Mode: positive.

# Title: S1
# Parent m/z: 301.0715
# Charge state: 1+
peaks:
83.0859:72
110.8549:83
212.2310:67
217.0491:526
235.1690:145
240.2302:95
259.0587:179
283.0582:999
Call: The ion is C16H13O6+. Retention 2932 s.
Annotated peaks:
m/z 283.0582 C16H11O5+ (H2O lost)
m/z 259.0587 C14H11O5+ (C2H2O lost)
m/z 217.0491 C12H9O4+ (C4H4O2 lost)

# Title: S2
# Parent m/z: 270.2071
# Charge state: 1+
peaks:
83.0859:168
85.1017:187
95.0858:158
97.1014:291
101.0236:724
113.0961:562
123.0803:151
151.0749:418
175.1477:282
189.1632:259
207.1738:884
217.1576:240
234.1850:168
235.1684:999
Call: The ion is C15H28NO3+. Another ion of the same compound would help confirm this. Retention 2924 s.
Annotated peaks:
m/z 235.1684 C15H23O2+ (H2O + NH3 lost)
m/z 234.1850 C15H24NO+ (2 H2O lost)
m/z 217.1576 C15H21O+ (2 H2O + NH3 lost)
m/z 207.1738 C14H23O+ (CH5NO2 lost)
m/z 189.1632 C14H21+ (CH7NO3 lost)
m/z 175.1477 C13H19+ (C2H9NO3 lost)
m/z 123.0803 C8H11O+
m/z 113.0961 C7H13O+
m/z 101.0236 C4H5O3+
m/z 97.1014 C7H13+
m/z 95.0858 C7H11+
m/z 85.1017 C6H13+
m/z 83.0859 C6H11+

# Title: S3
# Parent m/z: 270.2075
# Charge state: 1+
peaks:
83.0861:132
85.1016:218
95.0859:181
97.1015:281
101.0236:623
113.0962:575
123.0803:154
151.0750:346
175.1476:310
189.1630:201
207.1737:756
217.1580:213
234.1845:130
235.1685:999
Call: Tentative composition C15H28NO3+. Another ion of the same compound would help confirm this. Retention 2922 s.
Annotated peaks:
m/z 235.1685 C15H23O2+ (H2O + NH3 lost)
m/z 234.1845 C15H24NO+ (2 H2O lost)
m/z 217.1580 C15H21O+ (2 H2O + NH3 lost)
m/z 207.1737 C14H23O+ (CH5NO2 lost)
m/z 189.1630 C14H21+ (CH7NO3 lost)
m/z 175.1476 C13H19+ (C2H9NO3 lost)
m/z 123.0803 C8H11O+
m/z 113.0962 C7H13O+
m/z 101.0236 C4H5O3+
m/z 97.1015 C7H13+
m/z 95.0859 C7H11+
m/z 85.1016 C6H13+
m/z 83.0861 C6H11+

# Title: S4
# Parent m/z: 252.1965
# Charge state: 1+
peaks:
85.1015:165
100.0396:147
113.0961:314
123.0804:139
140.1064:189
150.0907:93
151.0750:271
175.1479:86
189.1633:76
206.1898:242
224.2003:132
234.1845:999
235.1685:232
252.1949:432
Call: The ion is C15H26NO2+. Retention 2930 s.
Annotated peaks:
m/z 252.1949 precursor
m/z 235.1685 C15H23O2+ (NH3 lost)
m/z 234.1845 C15H24NO+ (H2O lost)
m/z 224.2003 C14H26NO+ (CO lost)
m/z 206.1898 C14H24N+ (CH2O2 lost)
m/z 189.1633 C14H21+ (CH5NO2 lost)
m/z 175.1479 C13H19+ (C2H7NO2 lost)
m/z 151.0750 C9H11O2+
m/z 150.0907 C9H12NO+
m/z 140.1064 C8H14NO+
m/z 123.0804 C8H11O+
m/z 113.0961 C7H13O+
m/z 100.0396 C4H6NO2+
m/z 85.1015 C6H13+

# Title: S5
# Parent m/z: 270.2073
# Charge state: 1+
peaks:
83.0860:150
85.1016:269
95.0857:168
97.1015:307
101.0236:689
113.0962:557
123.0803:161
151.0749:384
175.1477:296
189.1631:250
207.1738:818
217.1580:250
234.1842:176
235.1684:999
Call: Tentative composition C15H28NO3+. Another ion of the same compound would help confirm this. Retention 2927 s.
Annotated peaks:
m/z 235.1684 C15H23O2+ (H2O + NH3 lost)
m/z 234.1842 C15H24NO+ (2 H2O lost)
m/z 217.1580 C15H21O+ (2 H2O + NH3 lost)
m/z 207.1738 C14H23O+ (CH5NO2 lost)
m/z 189.1631 C14H21+ (CH7NO3 lost)
m/z 175.1477 C13H19+ (C2H9NO3 lost)
m/z 123.0803 C8H11O+
m/z 113.0962 C7H13O+
m/z 101.0236 C4H5O3+
m/z 97.1015 C7H13+
m/z 95.0857 C7H11+
m/z 85.1016 C6H13+
m/z 83.0860 C6H11+

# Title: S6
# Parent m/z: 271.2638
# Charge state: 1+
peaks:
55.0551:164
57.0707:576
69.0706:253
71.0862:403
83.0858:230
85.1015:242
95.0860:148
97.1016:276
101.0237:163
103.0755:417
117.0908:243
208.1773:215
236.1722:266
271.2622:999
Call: C17H35O2+; most likely C17H34O2 as [M+H]+. No structure assigned. Retention 2916 s.
Annotated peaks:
m/z 271.2622 precursor
m/z 117.0908 C6H13O2+
m/z 103.0755 C5H11O2+
m/z 97.1016 C7H13+
m/z 95.0860 C7H11+
m/z 85.1015 C6H13+
m/z 83.0858 C6H11+
m/z 71.0862 C5H11+
m/z 69.0706 C5H9+
m/z 57.0707 C4H9+
m/z 55.0551 C4H7+
Structure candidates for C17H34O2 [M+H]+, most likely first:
Methyl hexadecanoate, CCCCCCCCCCCCCCCC(=O)OC 0.37
none of these 0.63

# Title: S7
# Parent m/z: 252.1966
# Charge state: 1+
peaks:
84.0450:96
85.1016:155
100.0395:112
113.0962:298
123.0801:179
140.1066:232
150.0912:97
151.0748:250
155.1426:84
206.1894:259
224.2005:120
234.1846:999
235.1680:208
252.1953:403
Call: The ion is C15H26NO2+. Retention 2933 s.
Annotated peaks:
m/z 252.1953 precursor
m/z 235.1680 C15H23O2+ (NH3 lost)
m/z 234.1846 C15H24NO+ (H2O lost)
m/z 224.2005 C14H26NO+ (CO lost)
m/z 206.1894 C14H24N+ (CH2O2 lost)
m/z 155.1426 C10H19O+ (C5H7NO lost)
m/z 151.0748 C9H11O2+
m/z 150.0912 C9H12NO+
m/z 140.1066 C8H14NO+
m/z 123.0801 C8H11O+
m/z 113.0962 C7H13O+
m/z 100.0395 C4H6NO2+
m/z 85.1016 C6H13+
m/z 84.0450 C4H6NO+

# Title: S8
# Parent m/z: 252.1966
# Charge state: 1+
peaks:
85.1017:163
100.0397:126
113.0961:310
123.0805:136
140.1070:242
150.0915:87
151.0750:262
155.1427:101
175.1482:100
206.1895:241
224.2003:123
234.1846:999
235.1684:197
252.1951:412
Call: The ion is C15H26NO2+. Retention 2919 s.
Annotated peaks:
m/z 252.1951 precursor
m/z 235.1684 C15H23O2+ (NH3 lost)
m/z 234.1846 C15H24NO+ (H2O lost)
m/z 224.2003 C14H26NO+ (CO lost)
m/z 206.1895 C14H24N+ (CH2O2 lost)
m/z 175.1482 C13H19+ (C2H7NO2 lost)
m/z 155.1427 C10H19O+ (C5H7NO lost)
m/z 151.0750 C9H11O2+
m/z 150.0915 C9H12NO+
m/z 140.1070 C8H14NO+
m/z 123.0805 C8H11O+
m/z 113.0961 C7H13O+
m/z 100.0397 C4H6NO2+
m/z 85.1017 C6H13+

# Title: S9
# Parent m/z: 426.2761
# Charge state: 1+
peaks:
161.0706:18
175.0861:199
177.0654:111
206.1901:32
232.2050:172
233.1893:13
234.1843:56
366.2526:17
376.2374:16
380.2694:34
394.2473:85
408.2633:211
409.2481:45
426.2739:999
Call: Level 4: C25H35N3O3 | [M+H]+. Retention 2923 s.
Annotated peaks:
m/z 426.2739 precursor
m/z 409.2481 C25H33N2O3+ (NH3 lost)
m/z 408.2633 C25H34N3O2+ (H2O lost)
m/z 394.2473 C24H32N3O2+ (CH4O lost)
m/z 380.2694 C24H34N3O+ (CH2O2 lost)
m/z 376.2374 C24H30N3O+ (CH6O2 lost)
m/z 366.2526 C23H32N3O+ (C2H4O2 lost)
m/z 234.1843 C15H24NO+
m/z 233.1893 C16H25O+
m/z 232.2050 C16H26N+
m/z 206.1901 C14H24N+
m/z 177.0654 C9H9N2O2+
m/z 175.0861 C10H11N2O+
m/z 161.0706 C9H9N2O+

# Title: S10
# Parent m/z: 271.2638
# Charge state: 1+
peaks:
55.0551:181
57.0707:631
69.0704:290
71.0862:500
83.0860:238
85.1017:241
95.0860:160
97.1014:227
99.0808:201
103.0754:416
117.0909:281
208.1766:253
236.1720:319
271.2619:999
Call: C17H35O2+; most likely C17H34O2 as [M+H]+. No structure assigned. Likely class: Fatty Acyls. Retention 2934 s.
Annotated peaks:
m/z 271.2619 precursor
m/z 117.0909 C6H13O2+
m/z 103.0754 C5H11O2+
m/z 99.0808 C6H11O+
m/z 97.1014 C7H13+
m/z 95.0860 C7H11+
m/z 85.1017 C6H13+
m/z 83.0860 C6H11+
m/z 71.0862 C5H11+
m/z 69.0704 C5H9+
m/z 57.0707 C4H9+
m/z 55.0551 C4H7+
Structure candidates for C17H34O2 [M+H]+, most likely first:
Methyl hexadecanoate, CCCCCCCCCCCCCCCC(=O)OC 0.36
none of these 0.64

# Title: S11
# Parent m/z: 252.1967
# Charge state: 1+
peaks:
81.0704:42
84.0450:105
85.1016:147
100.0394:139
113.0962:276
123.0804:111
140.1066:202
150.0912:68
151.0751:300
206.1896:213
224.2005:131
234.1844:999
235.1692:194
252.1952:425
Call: The ion is C15H26NO2+. Retention 2921 s.
Annotated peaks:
m/z 252.1952 precursor
m/z 235.1692 C15H23O2+ (NH3 lost)
m/z 234.1844 C15H24NO+ (H2O lost)
m/z 224.2005 C14H26NO+ (CO lost)
m/z 206.1896 C14H24N+ (CH2O2 lost)
m/z 151.0751 C9H11O2+
m/z 150.0912 C9H12NO+
m/z 140.1066 C8H14NO+
m/z 123.0804 C8H11O+
m/z 113.0962 C7H13O+
m/z 100.0394 C4H6NO2+
m/z 85.1016 C6H13+
m/z 84.0450 C4H6NO+
m/z 81.0704 C6H9+

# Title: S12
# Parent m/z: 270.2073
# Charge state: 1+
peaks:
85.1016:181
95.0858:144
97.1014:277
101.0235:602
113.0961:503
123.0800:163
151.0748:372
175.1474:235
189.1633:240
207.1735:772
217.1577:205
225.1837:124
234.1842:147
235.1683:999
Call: Tentative composition C15H28NO3+. Another ion of the same compound would help confirm this. Retention 2931 s.
Annotated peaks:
m/z 235.1683 C15H23O2+ (H2O + NH3 lost)
m/z 234.1842 C15H24NO+ (2 H2O lost)
m/z 225.1837 C14H25O2+ (CH3NO lost)
m/z 217.1577 C15H21O+ (2 H2O + NH3 lost)
m/z 207.1735 C14H23O+ (CH5NO2 lost)
m/z 189.1633 C14H21+ (CH7NO3 lost)
m/z 175.1474 C13H19+ (C2H9NO3 lost)
m/z 123.0800 C8H11O+
m/z 113.0961 C7H13O+
m/z 101.0235 C4H5O3+
m/z 97.1014 C7H13+
m/z 95.0858 C7H11+
m/z 85.1016 C6H13+

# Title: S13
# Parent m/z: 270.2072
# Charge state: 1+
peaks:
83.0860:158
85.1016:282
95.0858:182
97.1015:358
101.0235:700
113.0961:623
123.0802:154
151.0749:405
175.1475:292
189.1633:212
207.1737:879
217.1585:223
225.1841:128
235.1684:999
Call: Tentative composition C15H28NO3+. Another ion of the same compound would help confirm this. Retention 2930 s.
Annotated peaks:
m/z 235.1684 C15H23O2+ (H2O + NH3 lost)
m/z 225.1841 C14H25O2+ (CH3NO lost)
m/z 217.1585 C15H21O+ (2 H2O + NH3 lost)
m/z 207.1737 C14H23O+ (CH5NO2 lost)
m/z 189.1633 C14H21+ (CH7NO3 lost)
m/z 175.1475 C13H19+ (C2H9NO3 lost)
m/z 123.0802 C8H11O+
m/z 113.0961 C7H13O+
m/z 101.0235 C4H5O3+
m/z 97.1015 C7H13+
m/z 95.0858 C7H11+
m/z 85.1016 C6H13+
m/z 83.0860 C6H11+

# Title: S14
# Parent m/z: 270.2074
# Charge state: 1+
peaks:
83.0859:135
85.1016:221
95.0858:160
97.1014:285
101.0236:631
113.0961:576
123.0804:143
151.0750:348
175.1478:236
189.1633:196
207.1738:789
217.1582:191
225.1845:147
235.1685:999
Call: Tentative composition C15H28NO3+. Another ion of the same compound would help confirm this. Retention 2925 s.
Annotated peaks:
m/z 235.1685 C15H23O2+ (H2O + NH3 lost)
m/z 225.1845 C14H25O2+ (CH3NO lost)
m/z 217.1582 C15H21O+ (2 H2O + NH3 lost)
m/z 207.1738 C14H23O+ (CH5NO2 lost)
m/z 189.1633 C14H21+ (CH7NO3 lost)
m/z 175.1478 C13H19+ (C2H9NO3 lost)
m/z 123.0804 C8H11O+
m/z 113.0961 C7H13O+
m/z 101.0236 C4H5O3+
m/z 97.1014 C7H13+
m/z 95.0858 C7H11+
m/z 85.1016 C6H13+
m/z 83.0859 C6H11+

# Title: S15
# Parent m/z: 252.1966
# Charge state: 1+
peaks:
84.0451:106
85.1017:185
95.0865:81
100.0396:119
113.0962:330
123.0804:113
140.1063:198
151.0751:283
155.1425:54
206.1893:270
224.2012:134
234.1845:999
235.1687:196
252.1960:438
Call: The ion is C15H26NO2+. Retention 2918 s.
Annotated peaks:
m/z 252.1960 precursor
m/z 235.1687 C15H23O2+ (NH3 lost)
m/z 234.1845 C15H24NO+ (H2O lost)
m/z 224.2012 C14H26NO+ (CO lost)
m/z 206.1893 C14H24N+ (CH2O2 lost)
m/z 155.1425 C10H19O+ (C5H7NO lost)
m/z 151.0751 C9H11O2+
m/z 140.1063 C8H14NO+
m/z 123.0804 C8H11O+
m/z 113.0962 C7H13O+
m/z 100.0396 C4H6NO2+
m/z 85.1017 C6H13+
m/z 84.0451 C4H6NO+

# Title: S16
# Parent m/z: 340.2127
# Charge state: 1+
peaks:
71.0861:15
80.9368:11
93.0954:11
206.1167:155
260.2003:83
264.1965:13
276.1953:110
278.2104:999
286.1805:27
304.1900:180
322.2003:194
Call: C18H30NO5+; most likely C18H29NO5 as [M+H]+. No structure assigned. Retention 2915 s.
Annotated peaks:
m/z 322.2003 C18H28NO4+ (H2O lost)
m/z 304.1900 C18H26NO3+ (2 H2O lost)
m/z 278.2104 C17H28NO2+ (CH2O3 lost)
m/z 276.1953 C17H26NO2+ (CH2O2 + H2O lost)
m/z 260.2003 C17H26NO+ (CH4O4 lost)
m/z 206.1167 C12H16NO2+

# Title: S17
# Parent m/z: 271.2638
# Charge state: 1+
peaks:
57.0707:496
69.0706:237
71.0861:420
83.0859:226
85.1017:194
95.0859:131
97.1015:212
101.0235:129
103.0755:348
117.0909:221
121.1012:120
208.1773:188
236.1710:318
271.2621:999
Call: C17H35O2+; most likely C17H34O2 as [M+H]+. No structure assigned. Retention 2917 s.
Annotated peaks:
m/z 271.2621 precursor
m/z 121.1012 C9H13+
m/z 117.0909 C6H13O2+
m/z 103.0755 C5H11O2+
m/z 97.1015 C7H13+
m/z 95.0859 C7H11+
m/z 85.1017 C6H13+
m/z 83.0859 C6H11+
m/z 71.0861 C5H11+
m/z 69.0706 C5H9+
m/z 57.0707 C4H9+
Structure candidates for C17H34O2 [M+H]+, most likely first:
Methyl hexadecanoate, CCCCCCCCCCCCCCCC(=O)OC 0.36
none of these 0.64

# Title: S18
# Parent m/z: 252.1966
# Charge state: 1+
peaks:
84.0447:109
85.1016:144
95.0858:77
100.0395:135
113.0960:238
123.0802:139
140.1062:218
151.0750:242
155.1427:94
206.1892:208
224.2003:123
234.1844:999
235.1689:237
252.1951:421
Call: The ion is C15H26NO2+. Retention 2931 s.
Annotated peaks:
m/z 252.1951 precursor
m/z 235.1689 C15H23O2+ (NH3 lost)
m/z 234.1844 C15H24NO+ (H2O lost)
m/z 224.2003 C14H26NO+ (CO lost)
m/z 206.1892 C14H24N+ (CH2O2 lost)
m/z 155.1427 C10H19O+ (C5H7NO lost)
m/z 151.0750 C9H11O2+
m/z 140.1062 C8H14NO+
m/z 123.0802 C8H11O+
m/z 113.0960 C7H13O+
m/z 100.0395 C4H6NO2+
m/z 95.0858 C7H11+
m/z 85.1016 C6H13+
m/z 84.0447 C4H6NO+

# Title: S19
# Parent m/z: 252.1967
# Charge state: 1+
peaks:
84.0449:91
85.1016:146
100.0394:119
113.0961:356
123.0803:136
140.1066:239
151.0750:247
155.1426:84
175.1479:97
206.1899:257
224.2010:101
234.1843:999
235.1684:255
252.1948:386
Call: The ion is C15H26NO2+. Retention 2922 s.
Annotated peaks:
m/z 252.1948 precursor
m/z 235.1684 C15H23O2+ (NH3 lost)
m/z 234.1843 C15H24NO+ (H2O lost)
m/z 224.2010 C14H26NO+ (CO lost)
m/z 206.1899 C14H24N+ (CH2O2 lost)
m/z 175.1479 C13H19+ (C2H7NO2 lost)
m/z 155.1426 C10H19O+ (C5H7NO lost)
m/z 151.0750 C9H11O2+
m/z 140.1066 C8H14NO+
m/z 123.0803 C8H11O+
m/z 113.0961 C7H13O+
m/z 100.0394 C4H6NO2+
m/z 85.1016 C6H13+
m/z 84.0449 C4H6NO+

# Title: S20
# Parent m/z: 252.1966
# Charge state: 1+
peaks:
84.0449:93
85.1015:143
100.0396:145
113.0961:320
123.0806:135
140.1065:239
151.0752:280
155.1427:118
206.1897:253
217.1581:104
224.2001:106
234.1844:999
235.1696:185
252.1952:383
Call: The ion is C15H26NO2+. Retention 2935 s.
Annotated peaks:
m/z 252.1952 precursor
m/z 235.1696 C15H23O2+ (NH3 lost)
m/z 234.1844 C15H24NO+ (H2O lost)
m/z 224.2001 C14H26NO+ (CO lost)
m/z 217.1581 C15H21O+ (H2O + NH3 lost)
m/z 206.1897 C14H24N+ (CH2O2 lost)
m/z 155.1427 C10H19O+ (C5H7NO lost)
m/z 151.0752 C9H11O2+
m/z 140.1065 C8H14NO+
m/z 123.0806 C8H11O+
m/z 113.0961 C7H13O+
m/z 100.0396 C4H6NO2+
m/z 85.1015 C6H13+
m/z 84.0449 C4H6NO+

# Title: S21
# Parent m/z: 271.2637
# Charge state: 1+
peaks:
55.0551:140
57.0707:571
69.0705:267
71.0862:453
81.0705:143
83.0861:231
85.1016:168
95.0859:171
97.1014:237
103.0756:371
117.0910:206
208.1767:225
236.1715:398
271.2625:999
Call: C17H35O2+; most likely C17H34O2 as [M+H]+. No structure assigned. Retention 2914 s.
Annotated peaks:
m/z 271.2625 precursor
m/z 117.0910 C6H13O2+
m/z 103.0756 C5H11O2+
m/z 97.1014 C7H13+
m/z 95.0859 C7H11+
m/z 85.1016 C6H13+
m/z 83.0861 C6H11+
m/z 81.0705 C6H9+
m/z 71.0862 C5H11+
m/z 69.0705 C5H9+
m/z 57.0707 C4H9+
m/z 55.0551 C4H7+
Structure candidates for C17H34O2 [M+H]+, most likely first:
Methyl hexadecanoate, CCCCCCCCCCCCCCCC(=O)OC 0.37
none of these 0.63

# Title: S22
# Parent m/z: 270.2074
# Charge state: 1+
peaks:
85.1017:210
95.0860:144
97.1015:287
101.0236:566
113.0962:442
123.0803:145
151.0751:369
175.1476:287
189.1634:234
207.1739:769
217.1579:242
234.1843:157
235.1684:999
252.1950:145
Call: Tentative composition C15H28NO3+. Another ion of the same compound would help confirm this. Retention 2921 s.
Annotated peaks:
m/z 252.1950 C15H26NO2+ (H2O lost)
m/z 235.1684 C15H23O2+ (H2O + NH3 lost)
m/z 234.1843 C15H24NO+ (2 H2O lost)
m/z 217.1579 C15H21O+ (2 H2O + NH3 lost)
m/z 207.1739 C14H23O+ (CH5NO2 lost)
m/z 189.1634 C14H21+ (CH7NO3 lost)
m/z 175.1476 C13H19+ (C2H9NO3 lost)
m/z 123.0803 C8H11O+
m/z 113.0962 C7H13O+
m/z 101.0236 C4H5O3+
m/z 97.1015 C7H13+
m/z 95.0860 C7H11+
m/z 85.1017 C6H13+

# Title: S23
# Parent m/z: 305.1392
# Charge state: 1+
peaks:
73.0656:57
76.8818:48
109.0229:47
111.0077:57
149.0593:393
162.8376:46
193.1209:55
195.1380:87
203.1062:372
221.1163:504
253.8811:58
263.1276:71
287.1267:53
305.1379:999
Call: C17H21O5+; most likely C17H20O5 as [M+H]+. No structure assigned. Retention 2916 s.
Annotated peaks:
m/z 305.1379 precursor
m/z 287.1267 C17H19O4+ (H2O lost)
m/z 263.1276 C15H19O4+ (C2H2O lost)
m/z 221.1163 C13H17O3+ (C4H4O2 lost)
m/z 203.1062 C13H15O2+
m/z 193.1209 C12H17O2+
m/z 149.0593 C9H9O2+
m/z 111.0077 C5H3O3+
m/z 73.0656 C4H9O+

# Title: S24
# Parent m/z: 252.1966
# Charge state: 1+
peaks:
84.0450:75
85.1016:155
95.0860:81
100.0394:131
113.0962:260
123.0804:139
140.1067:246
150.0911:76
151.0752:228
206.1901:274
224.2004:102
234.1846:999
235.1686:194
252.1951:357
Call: The ion is C15H26NO2+. Retention 2928 s.
Annotated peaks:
m/z 252.1951 precursor
m/z 235.1686 C15H23O2+ (NH3 lost)
m/z 234.1846 C15H24NO+ (H2O lost)
m/z 224.2004 C14H26NO+ (CO lost)
m/z 206.1901 C14H24N+ (CH2O2 lost)
m/z 151.0752 C9H11O2+
m/z 150.0911 C9H12NO+
m/z 140.1067 C8H14NO+
m/z 123.0804 C8H11O+
m/z 113.0962 C7H13O+
m/z 100.0394 C4H6NO2+
m/z 95.0860 C7H11+
m/z 85.1016 C6H13+
m/z 84.0450 C4H6NO+

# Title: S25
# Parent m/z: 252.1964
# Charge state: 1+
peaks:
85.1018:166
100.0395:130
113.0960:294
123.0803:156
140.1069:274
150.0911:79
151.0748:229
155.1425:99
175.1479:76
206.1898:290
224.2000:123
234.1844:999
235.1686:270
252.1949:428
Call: The ion is C15H26NO2+. Retention 2924 s.
Annotated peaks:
m/z 252.1949 precursor
m/z 235.1686 C15H23O2+ (NH3 lost)
m/z 234.1844 C15H24NO+ (H2O lost)
m/z 224.2000 C14H26NO+ (CO lost)
m/z 206.1898 C14H24N+ (CH2O2 lost)
m/z 175.1479 C13H19+ (C2H7NO2 lost)
m/z 155.1425 C10H19O+ (C5H7NO lost)
m/z 151.0748 C9H11O2+
m/z 150.0911 C9H12NO+
m/z 140.1069 C8H14NO+
m/z 123.0803 C8H11O+
m/z 113.0960 C7H13O+
m/z 100.0395 C4H6NO2+
m/z 85.1018 C6H13+

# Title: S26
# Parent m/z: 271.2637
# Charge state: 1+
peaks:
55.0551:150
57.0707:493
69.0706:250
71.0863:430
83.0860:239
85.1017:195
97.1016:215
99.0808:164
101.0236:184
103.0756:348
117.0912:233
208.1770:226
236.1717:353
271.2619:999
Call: C17H35O2+; most likely C17H34O2 as [M+H]+. No structure assigned. Likely class: Fatty Acyls. Retention 2933 s.
Annotated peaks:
m/z 271.2619 precursor
m/z 117.0912 C6H13O2+
m/z 103.0756 C5H11O2+
m/z 99.0808 C6H11O+
m/z 97.1016 C7H13+
m/z 85.1017 C6H13+
m/z 83.0860 C6H11+
m/z 71.0863 C5H11+
m/z 69.0706 C5H9+
m/z 57.0707 C4H9+
m/z 55.0551 C4H7+
Structure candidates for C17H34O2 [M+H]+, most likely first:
Methyl hexadecanoate, CCCCCCCCCCCCCCCC(=O)OC 0.36
none of these 0.64

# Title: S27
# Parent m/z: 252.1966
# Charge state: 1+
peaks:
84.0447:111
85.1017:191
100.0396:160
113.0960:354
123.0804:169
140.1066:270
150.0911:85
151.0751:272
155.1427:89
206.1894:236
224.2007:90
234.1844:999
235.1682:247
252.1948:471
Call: The ion is C15H26NO2+. Retention 2927 s.
Annotated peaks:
m/z 252.1948 precursor
m/z 235.1682 C15H23O2+ (NH3 lost)
m/z 234.1844 C15H24NO+ (H2O lost)
m/z 224.2007 C14H26NO+ (CO lost)
m/z 206.1894 C14H24N+ (CH2O2 lost)
m/z 155.1427 C10H19O+ (C5H7NO lost)
m/z 151.0751 C9H11O2+
m/z 150.0911 C9H12NO+
m/z 140.1066 C8H14NO+
m/z 123.0804 C8H11O+
m/z 113.0960 C7H13O+
m/z 100.0396 C4H6NO2+
m/z 85.1017 C6H13+
m/z 84.0447 C4H6NO+

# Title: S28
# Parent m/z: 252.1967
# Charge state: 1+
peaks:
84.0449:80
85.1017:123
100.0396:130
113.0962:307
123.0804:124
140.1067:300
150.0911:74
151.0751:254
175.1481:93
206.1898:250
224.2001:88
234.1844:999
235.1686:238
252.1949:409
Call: The ion is C15H26NO2+. Retention 2925 s.
Annotated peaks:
m/z 252.1949 precursor
m/z 235.1686 C15H23O2+ (NH3 lost)
m/z 234.1844 C15H24NO+ (H2O lost)
m/z 224.2001 C14H26NO+ (CO lost)
m/z 206.1898 C14H24N+ (CH2O2 lost)
m/z 175.1481 C13H19+ (C2H7NO2 lost)
m/z 151.0751 C9H11O2+
m/z 150.0911 C9H12NO+
m/z 140.1067 C8H14NO+
m/z 123.0804 C8H11O+
m/z 113.0962 C7H13O+
m/z 100.0396 C4H6NO2+
m/z 85.1017 C6H13+
m/z 84.0449 C4H6NO+

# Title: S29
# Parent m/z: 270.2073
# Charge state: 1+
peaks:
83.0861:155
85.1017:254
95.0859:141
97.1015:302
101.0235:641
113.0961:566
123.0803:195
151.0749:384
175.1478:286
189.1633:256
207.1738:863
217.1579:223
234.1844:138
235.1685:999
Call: Tentative composition C15H28NO3+. Another ion of the same compound would help confirm this. Retention 2928 s.
Annotated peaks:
m/z 235.1685 C15H23O2+ (H2O + NH3 lost)
m/z 234.1844 C15H24NO+ (2 H2O lost)
m/z 217.1579 C15H21O+ (2 H2O + NH3 lost)
m/z 207.1738 C14H23O+ (CH5NO2 lost)
m/z 189.1633 C14H21+ (CH7NO3 lost)
m/z 175.1478 C13H19+ (C2H9NO3 lost)
m/z 123.0803 C8H11O+
m/z 113.0961 C7H13O+
m/z 101.0235 C4H5O3+
m/z 97.1015 C7H13+
m/z 95.0859 C7H11+
m/z 85.1017 C6H13+
m/z 83.0861 C6H11+

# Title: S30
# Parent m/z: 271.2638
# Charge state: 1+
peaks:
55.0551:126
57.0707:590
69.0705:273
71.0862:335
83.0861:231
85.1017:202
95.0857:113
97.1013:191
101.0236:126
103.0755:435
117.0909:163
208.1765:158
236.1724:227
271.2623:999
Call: C17H35O2+; most likely C17H34O2 as [M+H]+. No structure assigned. Retention 2919 s.
Annotated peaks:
m/z 271.2623 precursor
m/z 117.0909 C6H13O2+
m/z 103.0755 C5H11O2+
m/z 97.1013 C7H13+
m/z 95.0857 C7H11+
m/z 85.1017 C6H13+
m/z 83.0861 C6H11+
m/z 71.0862 C5H11+
m/z 69.0705 C5H9+
m/z 57.0707 C4H9+
m/z 55.0551 C4H7+
Structure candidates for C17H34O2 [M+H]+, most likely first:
Methyl hexadecanoate, CCCCCCCCCCCCCCCC(=O)OC 0.37
none of these 0.63

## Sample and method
Sample origin: Streptomyces coelicolor
Acquired on: Diones UltiMate 3000
Preparation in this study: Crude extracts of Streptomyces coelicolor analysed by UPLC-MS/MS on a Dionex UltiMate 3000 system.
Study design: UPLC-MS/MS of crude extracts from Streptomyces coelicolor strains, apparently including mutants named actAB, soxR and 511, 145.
Study: Streptomyces data August 2019
Tags: Streptomyces
MassIVE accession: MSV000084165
